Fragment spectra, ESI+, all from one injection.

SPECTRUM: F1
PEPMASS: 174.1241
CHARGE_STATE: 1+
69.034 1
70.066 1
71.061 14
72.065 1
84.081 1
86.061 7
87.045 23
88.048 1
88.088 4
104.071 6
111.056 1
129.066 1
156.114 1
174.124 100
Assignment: Ion C7H16N3O2+, likely [M+H]+ of C7H15N3O2; structure open. It comes off at 73 s.
Annotated peaks: 71.061 = C3H7N2+ (loss of C4H9NO2); 86.061 = C4H8NO+ (loss of C3H8N2O); 87.045 = C4H7O2+ (loss of C3H9N3); 88.088 = C3H10N3+ (loss of C4H6O2); 104.071 = C4H10NO2+ (loss of C3H6N2); 174.124 = C7H16N3O2+ (precursor)
Ranked candidates for C7H15N3O2 [M+H]+: 0.14 4-[[amino(dimethylamino)methylidene]amino]butanoic acid, CN(C)C(N)=NCCCC(=O)O; 0.86 not listed

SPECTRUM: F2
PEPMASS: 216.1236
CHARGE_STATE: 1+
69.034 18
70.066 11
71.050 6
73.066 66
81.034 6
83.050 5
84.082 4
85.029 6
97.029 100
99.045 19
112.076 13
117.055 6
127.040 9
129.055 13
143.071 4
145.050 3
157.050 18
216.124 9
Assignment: Ion formula C10H18NO4+; adduct and structure open. It comes off at 74 s.
Annotated peaks: 69.034 = C4H5O+ (loss of C6H13NO3); 70.066 = C4H8N+ (loss of C6H10O4); 71.050 = C4H7O+ (loss of C6H11NO3); 73.066 = C4H9O+ (loss of C6H9NO3); 81.034 = C5H5O+ (loss of C5H13NO3); 83.050 = C5H7O+ (loss of C5H11NO3); 84.082 = C5H10N+ (loss of C5H8O4); 85.029 = C4H5O2+ (loss of C6H13NO2); 97.029 = C5H5O2+ (loss of C5H13NO2); 99.045 = C5H7O2+ (loss of C5H11NO2); 112.076 = C6H10NO+ (loss of C4H8O3); 117.055 = C5H9O3+ (loss of C5H9NO); 127.040 = C6H7O3+ (loss of C4H11NO); 129.055 = C6H9O3+ (loss of C4H9NO); 143.071 = C7H11O3+ (loss of C3H7NO); 157.050 = C7H9O4+ (loss of C3H9N); 216.124 = C10H18NO4+ (precursor)

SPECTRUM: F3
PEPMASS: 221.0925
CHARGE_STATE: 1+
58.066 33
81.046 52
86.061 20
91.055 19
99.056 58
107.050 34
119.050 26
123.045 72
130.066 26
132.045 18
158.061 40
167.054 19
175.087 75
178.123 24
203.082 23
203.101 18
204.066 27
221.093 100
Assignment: Ion C11H13N2O3+, likely [M+H]+ of C11H12N2O3; structure open. It comes off at 74 s.
Annotated peaks: 58.066 = C3H8N+ (loss of C8H5NO3); 81.046 = C4H5N2+ (loss of C7H8O3); 86.061 = C4H8NO+ (loss of C7H5NO2); 91.055 = C7H7+ (loss of C4H6N2O3); 99.056 = C4H7N2O+ (loss of C7H6O2); 107.050 = C7H7O+ (loss of C4H6N2O2); 119.050 = C8H7O+ (loss of C3H6N2O2); 123.045 = C7H7O2+ (loss of C4H6N2O); 130.066 = C9H8N+ (loss of C2H5NO3); 132.045 = C8H6NO+ (loss of C3H7NO2); 158.061 = C10H8NO+ (loss of CH5NO2); 175.087 = C10H11N2O+ (loss of CH2O2); 203.082 = C11H11N2O2+ (loss of H2O); 204.066 = C11H10NO3+ (loss of NH3); 221.093 = C11H13N2O3+ (precursor)

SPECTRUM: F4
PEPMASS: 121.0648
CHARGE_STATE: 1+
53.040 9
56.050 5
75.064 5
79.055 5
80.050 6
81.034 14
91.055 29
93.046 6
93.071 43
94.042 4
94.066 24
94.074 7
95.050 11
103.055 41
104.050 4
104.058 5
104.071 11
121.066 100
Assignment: Ion formula C8H9O+; adduct and structure open. It comes off at 75 s.
Annotated peaks: 53.040 = C4H5+ (loss of C4H4O); 79.055 = C6H7+ (loss of C2H2O); 81.034 = C5H5O+ (loss of C3H4); 91.055 = C7H7+ (loss of CH2O); 93.071 = C7H9+ (loss of CO); 94.042 = C6H6O+•; 95.050 = C6H7O+ (loss of C2H2); 103.055 = C8H7+ (loss of H2O); 121.066 = C8H9O+ (precursor)

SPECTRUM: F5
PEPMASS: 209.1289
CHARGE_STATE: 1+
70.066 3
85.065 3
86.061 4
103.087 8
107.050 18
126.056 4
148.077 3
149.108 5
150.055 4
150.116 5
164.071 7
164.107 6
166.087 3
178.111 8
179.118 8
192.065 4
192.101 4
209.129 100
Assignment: Ion formula C11H17N2O2+; adduct and structure open. It comes off at 76 s.
Annotated peaks: 70.066 = C4H8N+ (loss of C7H9NO2); 85.065 = C5H9O+ (loss of C6H8N2O); 86.061 = C4H8NO+ (loss of C7H9NO); 103.087 = C4H11N2O+ (loss of C7H6O); 107.050 = C7H7O+ (loss of C4H10N2O); 126.056 = C6H8NO2+ (loss of C5H9N); 148.077 = C9H10NO+ (loss of C2H7NO); 149.108 = C9H13N2+ (loss of C2H4O2); 150.055 = C8H8NO2+ (loss of C3H9N); 150.116 = C9H14N2+•; 164.071 = C9H10NO2+ (loss of C2H7N); 164.107 = C10H14NO+ (loss of CH3NO); 166.087 = C9H12NO2+ (loss of C2H5N); 178.111 = C10H14N2O+•; 179.118 = C10H15N2O+ (loss of CH2O); 209.129 = C11H17N2O2+ (precursor)

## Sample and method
Organism or sample type: Cyrtopodium glutiniferum
Instrument: Q Exactive Plus
Preparation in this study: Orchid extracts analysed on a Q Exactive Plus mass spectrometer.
Study design: Extracts of the orchid Cyrtopodium glutiniferum from the Brazilian Atlantic Forest were profiled by LC-MS for bioprospecting of potentially therapeutic compounds. Runs come from two sample groups, each with three samples injected in triplicate.
Study: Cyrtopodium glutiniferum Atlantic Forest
